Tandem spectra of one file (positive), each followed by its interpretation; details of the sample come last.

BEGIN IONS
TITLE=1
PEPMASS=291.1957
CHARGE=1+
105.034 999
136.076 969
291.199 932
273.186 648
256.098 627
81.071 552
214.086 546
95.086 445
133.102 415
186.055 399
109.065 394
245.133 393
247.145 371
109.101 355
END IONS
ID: Composition C18H27O3+; not identified further. Estimated probability 1.00. Eluted at 12.4 min.
Peak assignments: m/z 291.199 precursor; m/z 273.186 C18H25O2+; m/z 133.102 C10H13+; m/z 109.101 C8H13+; m/z 109.065 C7H9O+; m/z 105.034 C7H5O+; m/z 95.086 C7H11+; m/z 81.071 C6H9+

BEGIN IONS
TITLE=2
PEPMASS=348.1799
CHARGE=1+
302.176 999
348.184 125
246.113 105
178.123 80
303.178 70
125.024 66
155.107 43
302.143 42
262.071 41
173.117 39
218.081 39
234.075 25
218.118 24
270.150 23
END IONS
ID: Ion C19H26NO5+, likely [M+H]+ of C19H25NO5; structure open. Estimated probability 0.93. Eluted at 12.1 min.
Peak assignments: m/z 348.184 precursor; m/z 302.176 C18H24NO3+; m/z 246.113 C14H16NO3+; m/z 178.123 C11H16NO+; m/z 155.107 C9H15O2+; m/z 125.024 C6H5O3+

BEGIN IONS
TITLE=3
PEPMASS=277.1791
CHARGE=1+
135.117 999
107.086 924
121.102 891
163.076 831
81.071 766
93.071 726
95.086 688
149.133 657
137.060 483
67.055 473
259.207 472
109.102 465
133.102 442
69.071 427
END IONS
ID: Level 4: C17H24O3 | [M+H]+. Eluted at 12.0 min.
Peak assignments: m/z 163.076 C10H11O2+; m/z 149.133 C11H17+; m/z 137.060 C8H9O2+; m/z 135.117 C10H15+; m/z 133.102 C10H13+; m/z 121.102 C9H13+; m/z 109.102 C8H13+; m/z 107.086 C8H11+; m/z 95.086 C7H11+; m/z 93.071 C7H9+; m/z 81.071 C6H9+; m/z 69.071 C5H9+; m/z 67.055 C5H7+

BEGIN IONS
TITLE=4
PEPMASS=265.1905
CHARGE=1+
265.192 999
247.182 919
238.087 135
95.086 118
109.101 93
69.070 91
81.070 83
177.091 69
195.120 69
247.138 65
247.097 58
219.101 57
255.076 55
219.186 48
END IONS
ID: Composition C15H25N2O2+; not identified further. Estimated probability 0.95. Eluted at 12.1 min.
Peak assignments: m/z 265.192 precursor; m/z 247.182 C15H23N2O+; m/z 219.186 C14H23N2+; m/z 109.101 C8H13+; m/z 95.086 C7H11+; m/z 81.070 C6H9+; m/z 69.070 C5H9+

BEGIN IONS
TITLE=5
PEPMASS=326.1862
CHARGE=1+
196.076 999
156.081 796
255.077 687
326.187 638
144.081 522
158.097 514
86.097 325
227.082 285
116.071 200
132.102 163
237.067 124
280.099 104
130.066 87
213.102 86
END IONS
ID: Ion C19H24N3O2+, likely [M+H]+ of C19H23N3O2; structure open. Likely class: Indoles and derivatives. Estimated probability 0.99. Eluted at 12.0 min.
Peak assignments: m/z 326.187 precursor; m/z 227.082 C13H11N2O2+; m/z 196.076 C13H10NO+; m/z 158.097 C11H12N+; m/z 156.081 C11H10N+; m/z 144.081 C10H10N+; m/z 132.102 C6H14NO2+; m/z 130.066 C9H8N+; m/z 116.071 C5H10NO2+; m/z 86.097 C5H12N+

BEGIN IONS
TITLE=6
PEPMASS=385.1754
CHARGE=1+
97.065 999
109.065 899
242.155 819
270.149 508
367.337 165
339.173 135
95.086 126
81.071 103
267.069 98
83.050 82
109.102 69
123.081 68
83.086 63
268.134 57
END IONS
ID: Formula only (level 4): C21H24N2O5, [M+H]+. Eluted at 12.3 min.
Peak assignments: m/z 339.173 C20H23N2O3+; m/z 270.149 C17H20NO2+; m/z 268.134 C17H18NO2+; m/z 242.155 C16H20NO+; m/z 123.081 C8H11O+; m/z 109.102 C8H13+; m/z 109.065 C7H9O+; m/z 97.065 C6H9O+; m/z 95.086 C7H11+; m/z 83.086 C6H11+; m/z 83.050 C5H7O+; m/z 81.071 C6H9+

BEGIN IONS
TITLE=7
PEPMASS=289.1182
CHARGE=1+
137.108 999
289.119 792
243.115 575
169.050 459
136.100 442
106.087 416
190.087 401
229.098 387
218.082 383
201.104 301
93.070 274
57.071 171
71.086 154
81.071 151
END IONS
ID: Best formula C15H16N2O4 as [M+H]+; not identified further. Eluted at 12.0 min.
Peak assignments: m/z 289.119 precursor; m/z 243.115 C14H15N2O2+; m/z 229.098 C13H13N2O2+; m/z 218.082 C12H12NO3+; m/z 201.104 C12H13N2O+; m/z 190.087 C11H12NO2+; m/z 169.050 C8H9O4+; m/z 137.108 C8H13N2+; m/z 136.100 C8H12N2+•; m/z 93.070 C7H9+; m/z 81.071 C6H9+; m/z 71.086 C5H11+; m/z 57.071 C4H9+

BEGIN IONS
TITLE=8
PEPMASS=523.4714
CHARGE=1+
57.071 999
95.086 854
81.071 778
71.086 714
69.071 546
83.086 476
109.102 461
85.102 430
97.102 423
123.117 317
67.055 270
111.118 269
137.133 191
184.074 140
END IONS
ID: Composition C33H63O4+; not identified further. Estimated probability 1.00. Eluted at 12.6 min.
Peak assignments: m/z 137.133 C10H17+; m/z 123.117 C9H15+; m/z 111.118 C8H15+; m/z 109.102 C8H13+; m/z 97.102 C7H13+; m/z 95.086 C7H11+; m/z 85.102 C6H13+; m/z 83.086 C6H11+; m/z 81.071 C6H9+; m/z 71.086 C5H11+; m/z 69.071 C5H9+; m/z 67.055 C5H7+; m/z 57.071 C4H9+

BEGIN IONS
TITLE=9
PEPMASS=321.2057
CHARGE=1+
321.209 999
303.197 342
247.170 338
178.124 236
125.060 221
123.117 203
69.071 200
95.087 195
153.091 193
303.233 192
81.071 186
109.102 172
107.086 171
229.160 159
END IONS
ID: Composition C19H29O4+; not identified further. Estimated probability 1.00. Eluted at 12.1 min.
Peak assignments: m/z 321.209 precursor; m/z 303.197 C19H27O3+; m/z 247.170 C16H23O2+; m/z 229.160 C16H21O+; m/z 153.091 C9H13O2+; m/z 125.060 C7H9O2+; m/z 123.117 C9H15+; m/z 109.102 C8H13+; m/z 107.086 C8H11+; m/z 95.087 C7H11+; m/z 81.071 C6H9+; m/z 69.071 C5H9+

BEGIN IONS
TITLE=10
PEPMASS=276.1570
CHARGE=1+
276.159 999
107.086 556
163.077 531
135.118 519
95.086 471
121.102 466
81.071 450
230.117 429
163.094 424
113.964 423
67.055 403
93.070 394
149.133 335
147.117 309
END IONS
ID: Composition C14H23NNaO3+; not identified further. This ion alone may not settle the call. Estimated probability 0.98. Eluted at 12.5 min.
Peak assignments: m/z 276.159 precursor; m/z 163.077 C10H11O2+; m/z 149.133 C11H17+; m/z 147.117 C11H15+; m/z 135.118 C10H15+; m/z 121.102 C9H13+; m/z 107.086 C8H11+; m/z 95.086 C7H11+; m/z 93.070 C7H9+; m/z 81.071 C6H9+; m/z 67.055 C5H7+

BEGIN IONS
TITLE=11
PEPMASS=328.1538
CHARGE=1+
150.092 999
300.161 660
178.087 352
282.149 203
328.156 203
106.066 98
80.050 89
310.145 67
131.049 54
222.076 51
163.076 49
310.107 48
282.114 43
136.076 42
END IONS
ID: Composition C19H22NO4+; not identified further. Estimated probability 0.99. Eluted at 12.0 min.
Peak assignments: m/z 328.156 precursor; m/z 310.145 C19H20NO3+; m/z 300.161 C18H22NO3+; m/z 282.149 C18H20NO2+; m/z 282.114 C17H16NO3+; m/z 222.076 C11H12NO4+; m/z 178.087 C10H12NO2+; m/z 163.076 C10H11O2+; m/z 150.092 C9H12NO+; m/z 136.076 C8H10NO+; m/z 131.049 C9H7O+; m/z 106.066 C7H8N+; m/z 80.050 C5H6N+

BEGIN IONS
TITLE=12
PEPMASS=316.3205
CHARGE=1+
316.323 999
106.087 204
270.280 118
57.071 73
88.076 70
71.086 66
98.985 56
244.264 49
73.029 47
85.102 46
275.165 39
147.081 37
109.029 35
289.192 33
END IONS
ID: Composition C19H42NO2+; not identified further. Estimated probability 0.94. Eluted at 12.6 min.
Peak assignments: m/z 316.323 precursor; m/z 270.280 C17H36NO+; m/z 244.264 C15H34NO+; m/z 106.087 C4H12NO2+; m/z 88.076 C4H10NO+; m/z 85.102 C6H13+; m/z 73.029 C3H5O2+; m/z 71.086 C5H11+; m/z 57.071 C4H9+
Ranked candidates: FA 19:0, CCCCCCCCCCCCCCCCCCC(=O)O as [M+NH4]+: 18%; 2-[2-hydroxyethyl(pentadecyl)amino]ethanol, CCCCCCCCCCCCCCCN(CCO)CCO as [M+H]+: 18%; Methyl stearate, CCCCCCCCCCCCCCCCCC(=O)OC as [M+NH4]+: 11%; none of these: 53%

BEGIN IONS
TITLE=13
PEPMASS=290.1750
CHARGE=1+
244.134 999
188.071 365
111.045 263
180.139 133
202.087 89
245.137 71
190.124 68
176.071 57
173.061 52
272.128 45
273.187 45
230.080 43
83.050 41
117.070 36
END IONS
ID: Composition C17H24NO3+; not identified further. Estimated probability 0.99. Eluted at 12.5 min.
Peak assignments: m/z 244.134 C15H18NO2+; m/z 202.087 C12H12NO2+; m/z 190.124 C12H16NO+; m/z 188.071 C11H10NO2+; m/z 180.139 C11H18NO+; m/z 176.071 C10H10NO2+; m/z 173.061 C11H9O2+; m/z 111.045 C6H7O2+; m/z 83.050 C5H7O+

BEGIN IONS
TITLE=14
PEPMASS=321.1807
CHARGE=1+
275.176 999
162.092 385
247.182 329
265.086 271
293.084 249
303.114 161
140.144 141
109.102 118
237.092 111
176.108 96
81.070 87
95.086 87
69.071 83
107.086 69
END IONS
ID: Composition C17H25N2O4+; not identified further. Estimated probability 0.99. Eluted at 12.3 min.
Peak assignments: m/z 275.176 C16H23N2O2+; m/z 247.182 C15H23N2O+; m/z 176.108 C11H14NO+; m/z 162.092 C10H12NO+; m/z 140.144 C9H18N+; m/z 109.102 C8H13+; m/z 107.086 C8H11+; m/z 95.086 C7H11+; m/z 81.070 C6H9+; m/z 69.071 C5H9+

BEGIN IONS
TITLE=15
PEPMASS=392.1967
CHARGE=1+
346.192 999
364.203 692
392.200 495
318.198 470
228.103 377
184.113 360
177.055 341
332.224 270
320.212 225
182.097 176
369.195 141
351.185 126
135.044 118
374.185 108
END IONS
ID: Composition C23H26N3O3+; not identified further. Estimated probability 0.99. Eluted at 12.3 min.
Peak assignments: m/z 392.200 precursor; m/z 364.203 C22H26N3O2+; m/z 351.185 C22H25NO3+•; m/z 346.192 C22H24N3O+; m/z 318.198 C21H24N3+; m/z 228.103 C14H14NO2+; m/z 184.113 C13H14N+; m/z 182.097 C13H12N+; m/z 177.055 C10H9O3+; m/z 135.044 C8H7O2+

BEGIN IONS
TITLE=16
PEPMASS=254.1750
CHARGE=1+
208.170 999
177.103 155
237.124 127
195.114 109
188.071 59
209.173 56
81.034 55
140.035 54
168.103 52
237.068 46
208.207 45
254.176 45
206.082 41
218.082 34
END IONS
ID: Composition C14H24NO3+; not identified further. Estimated probability 1.00. Eluted at 12.5 min.
Peak assignments: m/z 254.176 precursor; m/z 208.170 C13H22NO+; m/z 168.103 C9H14NO2+; m/z 140.035 C6H6NO3+; m/z 81.034 C5H5O+

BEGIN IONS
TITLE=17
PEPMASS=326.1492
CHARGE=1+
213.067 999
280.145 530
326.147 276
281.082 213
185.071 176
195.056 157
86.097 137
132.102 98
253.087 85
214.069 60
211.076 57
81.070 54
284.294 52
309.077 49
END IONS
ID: Ion C18H20N3O3+, likely [M+H]+ of C18H19N3O3; structure open. Estimated probability 0.90. Eluted at 12.1 min.
Peak assignments: m/z 280.145 C17H18N3O+; m/z 253.087 C16H13O3+; m/z 213.067 C12H9N2O2+; m/z 211.076 C14H11O2+; m/z 195.056 C12H7N2O+; m/z 185.071 C11H9N2O+; m/z 132.102 C6H14NO2+; m/z 86.097 C5H12N+; m/z 81.070 C6H9+
Ranked candidates for C18H19N3O3 [M+H]+: CC(C)CC(NC(=O)c1cc2c(cn1)[nH]c1ccccc12)C(=O)O: 21%; CCC(C)C(NC(=O)c1cc2c(cn1)[nH]c1ccccc12)C(=O)O: 18%; none of these: 61%

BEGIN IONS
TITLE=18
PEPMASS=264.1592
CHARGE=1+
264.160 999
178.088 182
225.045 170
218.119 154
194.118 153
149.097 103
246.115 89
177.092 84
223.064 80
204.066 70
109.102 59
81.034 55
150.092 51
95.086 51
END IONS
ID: Composition C15H22NO3+; not identified further. Estimated probability 0.99. Eluted at 12.5 min.
Peak assignments: m/z 264.160 precursor; m/z 218.119 C13H16NO2+; m/z 194.118 C11H16NO2+; m/z 178.088 C10H12NO2+; m/z 177.092 C11H13O2+; m/z 150.092 C9H12NO+; m/z 149.097 C10H13O+; m/z 109.102 C8H13+; m/z 95.086 C7H11+; m/z 81.034 C5H5O+

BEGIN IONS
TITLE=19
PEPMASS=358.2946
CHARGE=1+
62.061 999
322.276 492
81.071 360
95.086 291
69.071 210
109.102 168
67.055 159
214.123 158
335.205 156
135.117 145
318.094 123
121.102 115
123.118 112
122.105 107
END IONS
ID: Composition C20H40NO4+; not identified further. Estimated probability 0.99. Eluted at 12.3 min.
Peak assignments: m/z 322.276 C20H36NO2+; m/z 135.117 C10H15+; m/z 123.118 C9H15+; m/z 121.102 C9H13+; m/z 109.102 C8H13+; m/z 95.086 C7H11+; m/z 81.071 C6H9+; m/z 69.071 C5H9+; m/z 67.055 C5H7+; m/z 62.061 C2H8NO+

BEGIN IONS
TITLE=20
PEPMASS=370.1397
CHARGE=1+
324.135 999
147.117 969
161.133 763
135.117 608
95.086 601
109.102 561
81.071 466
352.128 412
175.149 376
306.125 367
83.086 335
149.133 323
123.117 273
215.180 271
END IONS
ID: Formula only (level 4): C19H19N3O5, [M+H]+. Eluted at 12.6 min.
Peak assignments: m/z 324.135 C18H18N3O3+; m/z 306.125 C18H16N3O2+; m/z 147.117 C11H15+; m/z 135.117 C10H15+; m/z 123.117 C9H15+; m/z 109.102 C8H13+; m/z 95.086 C7H11+; m/z 83.086 C6H11+; m/z 81.071 C6H9+

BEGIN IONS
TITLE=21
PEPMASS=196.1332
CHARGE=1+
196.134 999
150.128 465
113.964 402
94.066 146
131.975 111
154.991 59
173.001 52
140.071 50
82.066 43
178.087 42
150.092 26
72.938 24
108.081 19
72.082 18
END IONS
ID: Composition C11H18NO2+; not identified further. Estimated probability 0.91. Eluted at 12.1 min.
Peak assignments: m/z 196.134 precursor; m/z 150.128 C10H16N+; m/z 150.092 C9H12NO+; m/z 140.071 C7H10NO2+; m/z 108.081 C7H10N+; m/z 94.066 C6H8N+; m/z 82.066 C5H8N+

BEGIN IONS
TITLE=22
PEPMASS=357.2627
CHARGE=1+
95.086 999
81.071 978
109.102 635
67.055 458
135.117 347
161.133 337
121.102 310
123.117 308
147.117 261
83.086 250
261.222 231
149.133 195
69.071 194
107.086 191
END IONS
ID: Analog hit: FA 18:1;O2 | [M+H]+ | delta +42.0106 | +C2H2O. 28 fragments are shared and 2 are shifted. Ion C20H37O5+, neutral C20H36O5. The link is tentative. Eluted at 12.2 min.
Peak assignments: m/z 261.222 C18H29O+; m/z 149.133 C11H17+; m/z 147.117 C11H15+; m/z 135.117 C10H15+; m/z 123.117 C9H15+; m/z 121.102 C9H13+; m/z 109.102 C8H13+; m/z 107.086 C8H11+; m/z 95.086 C7H11+; m/z 83.086 C6H11+; m/z 81.071 C6H9+; m/z 69.071 C5H9+; m/z 67.055 C5H7+

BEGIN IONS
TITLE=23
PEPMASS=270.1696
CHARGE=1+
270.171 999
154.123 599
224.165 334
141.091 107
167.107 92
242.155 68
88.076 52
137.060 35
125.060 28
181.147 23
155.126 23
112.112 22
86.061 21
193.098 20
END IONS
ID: Ion C14H24NO4+, likely [M+H]+ of C14H23NO4; structure open. Estimated probability 0.83. Eluted at 12.3 min.
Peak assignments: m/z 270.171 precursor; m/z 224.165 C13H22NO2+; m/z 167.107 C10H15O2+; m/z 154.123 C9H16NO+; m/z 141.091 C8H13O2+; m/z 137.060 C8H9O2+; m/z 125.060 C7H9O2+; m/z 88.076 C4H10NO+

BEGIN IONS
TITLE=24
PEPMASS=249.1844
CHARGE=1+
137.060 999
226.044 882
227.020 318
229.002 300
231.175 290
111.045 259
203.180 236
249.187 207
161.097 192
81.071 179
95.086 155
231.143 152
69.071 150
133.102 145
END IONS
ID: Composition C16H25O2+; not identified further. Estimated probability 0.95. Eluted at 12.6 min.
Peak assignments: m/z 249.187 precursor; m/z 231.175 C16H23O+; m/z 203.180 C15H23+; m/z 161.097 C11H13O+; m/z 137.060 C8H9O2+; m/z 133.102 C10H13+; m/z 111.045 C6H7O2+; m/z 95.086 C7H11+; m/z 81.071 C6H9+; m/z 69.071 C5H9+

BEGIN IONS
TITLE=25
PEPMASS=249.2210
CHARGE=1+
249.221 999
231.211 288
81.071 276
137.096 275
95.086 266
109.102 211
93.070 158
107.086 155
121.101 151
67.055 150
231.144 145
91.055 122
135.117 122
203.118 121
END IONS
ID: Composition C17H29O+; not identified further. Estimated probability 0.99. Eluted at 12.4 min.
Peak assignments: m/z 249.221 precursor; m/z 231.211 C17H27+; m/z 137.096 C9H13O+; m/z 135.117 C10H15+; m/z 121.101 C9H13+; m/z 109.102 C8H13+; m/z 107.086 C8H11+; m/z 95.086 C7H11+; m/z 93.070 C7H9+; m/z 91.055 C7H7+; m/z 81.071 C6H9+; m/z 67.055 C5H7+

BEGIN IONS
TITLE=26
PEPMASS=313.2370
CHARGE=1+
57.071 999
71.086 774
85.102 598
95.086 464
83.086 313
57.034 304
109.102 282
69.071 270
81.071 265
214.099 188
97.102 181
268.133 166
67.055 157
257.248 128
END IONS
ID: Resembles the [M+H-H2O]+ spectrum of MG 14:0 (m/z 285.2424); the precursor differs by +CO. 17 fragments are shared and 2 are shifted. Ion formula C18H33O4+. The formula is firmer than the structure. Eluted at 12.2 min.
Peak assignments: m/z 109.102 C8H13+; m/z 97.102 C7H13+; m/z 95.086 C7H11+; m/z 85.102 C6H13+; m/z 83.086 C6H11+; m/z 81.071 C6H9+; m/z 71.086 C5H11+; m/z 69.071 C5H9+; m/z 67.055 C5H7+; m/z 57.071 C4H9+; m/z 57.034 C3H5O+

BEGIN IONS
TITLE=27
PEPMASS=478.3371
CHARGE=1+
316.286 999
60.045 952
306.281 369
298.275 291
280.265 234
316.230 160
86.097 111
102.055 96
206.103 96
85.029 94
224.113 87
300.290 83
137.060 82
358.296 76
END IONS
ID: Composition C24H48NO8+; not identified further. Likely class: Sphingolipids. Estimated probability 0.96. Eluted at 12.0 min.
Peak assignments: m/z 358.296 C20H40NO4+; m/z 316.286 C18H38NO3+; m/z 300.290 C18H38NO2+; m/z 298.275 C18H36NO2+; m/z 280.265 C18H34NO+; m/z 224.113 C8H18NO6+; m/z 206.103 C8H16NO5+; m/z 137.060 C8H9O2+; m/z 102.055 C4H8NO2+; m/z 86.097 C5H12N+; m/z 85.029 C4H5O2+; m/z 60.045 C2H6NO+

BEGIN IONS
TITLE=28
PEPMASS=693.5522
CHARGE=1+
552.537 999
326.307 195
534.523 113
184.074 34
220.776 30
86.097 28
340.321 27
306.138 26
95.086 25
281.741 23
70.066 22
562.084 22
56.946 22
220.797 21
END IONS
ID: Ion C37H78N2O7P+, likely [M+H]+ of C37H77N2O7P; structure open. Likely class: Organic phosphoric acids and derivatives. Estimated probability 0.91. Eluted at 12.1 min.
Peak assignments: m/z 552.537 C35H70NO3+; m/z 326.307 C20H40NO2+

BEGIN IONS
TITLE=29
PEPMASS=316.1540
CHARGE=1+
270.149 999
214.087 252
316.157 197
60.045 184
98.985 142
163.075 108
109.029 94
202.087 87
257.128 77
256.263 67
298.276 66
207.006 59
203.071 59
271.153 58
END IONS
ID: Composition C18H22NO4+; not identified further. Estimated probability 1.00. Eluted at 12.3 min.
Peak assignments: m/z 316.157 precursor; m/z 270.149 C17H20NO2+; m/z 214.087 C13H12NO2+; m/z 203.071 C12H11O3+; m/z 202.087 C12H12NO2+; m/z 163.075 C10H11O2+; m/z 109.029 C6H5O2+; m/z 60.045 C2H6NO+

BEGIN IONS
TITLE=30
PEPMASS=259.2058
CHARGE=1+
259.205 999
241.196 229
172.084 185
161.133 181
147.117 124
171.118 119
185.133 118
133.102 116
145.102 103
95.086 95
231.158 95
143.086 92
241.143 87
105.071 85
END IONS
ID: Composition C18H27O+; not identified further. Estimated probability 1.00. Eluted at 12.5 min.
Peak assignments: m/z 259.205 precursor; m/z 241.196 C18H25+; m/z 185.133 C14H17+; m/z 171.118 C13H15+; m/z 161.133 C12H17+; m/z 147.117 C11H15+; m/z 145.102 C11H13+; m/z 143.086 C11H11+; m/z 133.102 C10H13+; m/z 105.071 C8H9+; m/z 95.086 C7H11+

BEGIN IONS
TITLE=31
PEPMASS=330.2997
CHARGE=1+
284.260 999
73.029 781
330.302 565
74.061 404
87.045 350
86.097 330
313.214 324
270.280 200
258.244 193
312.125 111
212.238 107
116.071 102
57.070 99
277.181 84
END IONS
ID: Composition C19H40NO3+; not identified further. Estimated probability 0.96. Eluted at 12.6 min.
Peak assignments: m/z 330.302 precursor; m/z 284.260 C17H34NO2+; m/z 270.280 C17H36NO+; m/z 258.244 C15H32NO2+; m/z 212.238 C14H30N+; m/z 116.071 C5H10NO2+; m/z 87.045 C4H7O2+; m/z 86.097 C5H12N+; m/z 74.061 C3H8NO+; m/z 73.029 C3H5O2+; m/z 57.070 C4H9+

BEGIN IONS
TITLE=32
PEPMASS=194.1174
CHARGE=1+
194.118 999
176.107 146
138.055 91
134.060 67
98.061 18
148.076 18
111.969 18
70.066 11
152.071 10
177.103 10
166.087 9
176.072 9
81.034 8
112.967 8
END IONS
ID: Composition C11H16NO2+; not identified further. Estimated probability 1.00. Eluted at 12.4 min.
Peak assignments: m/z 194.118 precursor; m/z 176.107 C11H14NO+; m/z 166.087 C9H12NO2+; m/z 152.071 C8H10NO2+; m/z 148.076 C9H10NO+; m/z 138.055 C7H8NO2+; m/z 134.060 C8H8NO+; m/z 98.061 C5H8NO+; m/z 81.034 C5H5O+; m/z 70.066 C4H8N+

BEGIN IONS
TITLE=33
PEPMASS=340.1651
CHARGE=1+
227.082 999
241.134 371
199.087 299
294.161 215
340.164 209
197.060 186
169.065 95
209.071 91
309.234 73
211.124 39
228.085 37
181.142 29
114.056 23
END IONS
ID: Ion C19H22N3O3+, likely [M+H]+ of C19H21N3O3; structure open. Estimated probability 0.84. Eluted at 12.1 min.
Peak assignments: m/z 340.164 precursor; m/z 294.161 C18H20N3O+; m/z 241.134 C15H17N2O+; m/z 227.082 C13H11N2O2+; m/z 209.071 C13H9N2O+; m/z 199.087 C12H11N2O+; m/z 197.060 C13H9O2+; m/z 169.065 C12H9O+
Ranked candidates for C19H21N3O3 [M+H]+: CCC(C)C(NC(=O)c1cc2c([nH]c3ccccc32)c(C)n1)C(=O)O: 7%; Cc1nc(C(=O)NC(CC(C)C)C(=O)O)cc2c1[nH]c1ccccc12: 5%; none of these: 88%

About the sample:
Source given for the study: cereal vinegar sediment (food)
MS platform: Q Exactive HF-X
Sample metadata: extract: 80% methanol; material: cereal vinegar sediment; method: positive mode, HSS T3, Q Exactive HF-X
Dataset: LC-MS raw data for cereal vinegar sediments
Tags: cereal vinegar sediment, LC-MS
